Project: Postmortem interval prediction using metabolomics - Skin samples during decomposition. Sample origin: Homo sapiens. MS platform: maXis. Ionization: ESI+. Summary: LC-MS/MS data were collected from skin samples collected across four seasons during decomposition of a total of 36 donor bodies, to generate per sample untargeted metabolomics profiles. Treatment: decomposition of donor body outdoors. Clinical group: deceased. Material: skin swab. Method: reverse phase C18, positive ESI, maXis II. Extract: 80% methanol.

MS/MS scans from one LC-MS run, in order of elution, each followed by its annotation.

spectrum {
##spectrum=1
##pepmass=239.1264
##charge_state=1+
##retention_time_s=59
[105.033, 0.298] "C7H5O+ (C6H14O3 lost)"
[117.092, 0.157] "C6H13O2+ (C7H6O2 lost)"
[118.098, 0.122]
[139.149, 0.118] "C10H19+ (C3O4 lost)"
[156.963, 0.107]
[157.116, 0.124]
[163.075, 1.000] "C10H11O2+ (C3H8O2 lost)"
[164.075, 0.073]
[173.047, 0.075]
[180.103, 0.060]
}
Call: Ion C13H19O4+, likely [M+H]+ of C13H18O4; structure open. Class: Benzene and substituted derivatives.
Structure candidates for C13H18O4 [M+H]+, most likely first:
  1-(2-hydroxypropoxy)propan-2-yl benzoate, CC(O)COCC(C)OC(=O)c1ccccc1 0.30
  3-(3-hydroxypropoxy)propyl benzoate, O=C(OCCCOCCCO)c1ccccc1 0.12
  2-(2-hydroxypropoxy)propyl benzoate, CC(O)COC(C)COC(=O)c1ccccc1 0.06
  1-(1-hydroxypropan-2-yloxy)propan-2-yl benzoate, CC(CO)OCC(C)OC(=O)c1ccccc1 0.06
  2-(1-hydroxypropan-2-yloxy)propyl benzoate, CC(CO)OC(C)COC(=O)c1ccccc1 0.03
  something else 0.43

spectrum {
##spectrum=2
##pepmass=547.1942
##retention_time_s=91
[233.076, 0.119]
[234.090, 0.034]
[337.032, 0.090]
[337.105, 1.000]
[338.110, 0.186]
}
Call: No annotation.

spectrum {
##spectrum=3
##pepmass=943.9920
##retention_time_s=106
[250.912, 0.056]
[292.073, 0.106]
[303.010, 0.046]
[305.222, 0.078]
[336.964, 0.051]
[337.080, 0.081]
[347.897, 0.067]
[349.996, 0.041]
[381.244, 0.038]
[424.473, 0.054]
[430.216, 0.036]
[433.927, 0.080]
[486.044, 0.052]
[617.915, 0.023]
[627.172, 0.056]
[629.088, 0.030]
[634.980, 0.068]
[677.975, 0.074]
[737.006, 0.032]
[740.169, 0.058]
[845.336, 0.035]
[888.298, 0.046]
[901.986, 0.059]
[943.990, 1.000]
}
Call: Unassigned.

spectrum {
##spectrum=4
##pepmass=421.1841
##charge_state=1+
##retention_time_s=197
[105.033, 0.218] "C7H5O+"
[149.015, 0.041]
[149.059, 1.000] "C9H9O2+"
[150.064, 0.088]
[211.094, 0.984] "C11H15O4+"
[212.099, 0.108]
[229.072, 0.033]
[233.081, 0.060] "C13H13O4+ (C9H16O4 lost)"
[247.085, 0.035]
}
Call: Composition C22H29O8+; not identified further. Class: Benzene and substituted derivatives.

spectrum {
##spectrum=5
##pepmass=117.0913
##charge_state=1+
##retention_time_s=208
[87.046, 0.080] "C4H7O2+ (C2H6 lost)"
[89.037, 0.062]
[89.059, 0.199] "C4H9O2+ (C2H4 lost)"
[117.090, 1.000] "C6H13O2+ precursor"
}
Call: Ion C6H13O2+, likely [M+H]+ of C6H12O2; structure open.
Structure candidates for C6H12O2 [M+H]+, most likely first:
  Ethyl isobutyrate, CCOC(=O)C(C)C 0.23
  Methyl (R)-2-methylbutanoate, CCC(C)C(=O)OC 0.07
  Methyl pentanoate, CCCCC(=O)OC 0.07
  CCC(C)CC(=O)O 0.06
  Butyl acetate, CCCCOC(C)=O 0.05
  something else 0.52

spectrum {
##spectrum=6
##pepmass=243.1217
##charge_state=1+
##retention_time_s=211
[91.054, 0.040] "C7H7+ (C5H12O5 lost)"
[93.068, 0.043]
[99.009, 0.069] "C4H3O3+ (C8H16O2 lost)"
[133.101, 0.145] "C10H13+ (C2H6O5 lost)"
[151.111, 0.083] "C10H15O+ (C2H4O4 lost)"
[161.094, 0.161]
[171.085, 0.042]
[179.107, 0.164] "C11H15O2+ (CH2O2 + H2O lost)"
[189.091, 0.137] "C12H13O2+ (3 H2O lost)"
[197.117, 0.151] "C11H17O3+ (CH2O2 lost)"
[207.104, 0.171] "C12H15O3+ (2 H2O lost)"
[225.111, 1.000] "C12H17O4+ (H2O lost)"
[226.118, 0.093]
[243.121, 0.556] "C12H19O5+ precursor"
}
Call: Composition C12H19O5+; not identified further.

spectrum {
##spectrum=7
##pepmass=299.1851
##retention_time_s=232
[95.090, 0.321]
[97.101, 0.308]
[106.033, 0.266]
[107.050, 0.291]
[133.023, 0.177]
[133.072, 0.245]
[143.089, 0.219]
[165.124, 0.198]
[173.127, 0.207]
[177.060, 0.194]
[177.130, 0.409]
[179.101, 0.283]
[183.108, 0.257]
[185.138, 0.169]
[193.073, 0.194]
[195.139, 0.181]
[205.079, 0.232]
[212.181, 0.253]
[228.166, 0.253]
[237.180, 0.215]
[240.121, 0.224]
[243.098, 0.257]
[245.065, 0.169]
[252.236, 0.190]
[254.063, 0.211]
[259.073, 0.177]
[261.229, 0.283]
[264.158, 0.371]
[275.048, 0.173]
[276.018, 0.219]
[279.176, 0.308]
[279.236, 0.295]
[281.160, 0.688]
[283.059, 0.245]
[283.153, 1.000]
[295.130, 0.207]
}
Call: Unknown.

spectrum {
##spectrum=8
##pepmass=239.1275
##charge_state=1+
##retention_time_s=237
[105.034, 0.253] "C7H5O+ (C6H14O3 lost)"
[163.075, 1.000] "C10H11O2+ (C3H8O2 lost)"
[164.079, 0.129]
}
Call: Ion C13H19O4+, likely [M+H]+ of C13H18O4; structure open. Class: Benzene and substituted derivatives.
Structure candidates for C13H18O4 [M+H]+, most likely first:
  1-(2-hydroxypropoxy)propan-2-yl benzoate, CC(O)COCC(C)OC(=O)c1ccccc1 0.19
  1-(1-hydroxypropan-2-yloxy)propan-2-yl benzoate, CC(CO)OCC(C)OC(=O)c1ccccc1 0.09
  2-(2-hydroxypropoxy)propyl benzoate, CC(O)COC(C)COC(=O)c1ccccc1 0.08
  3-(3-hydroxypropoxy)propyl benzoate, O=C(OCCCOCCCO)c1ccccc1 0.06
  2-(1-hydroxypropan-2-yloxy)propyl benzoate, CC(CO)OC(C)COC(=O)c1ccccc1 0.04
  something else 0.54
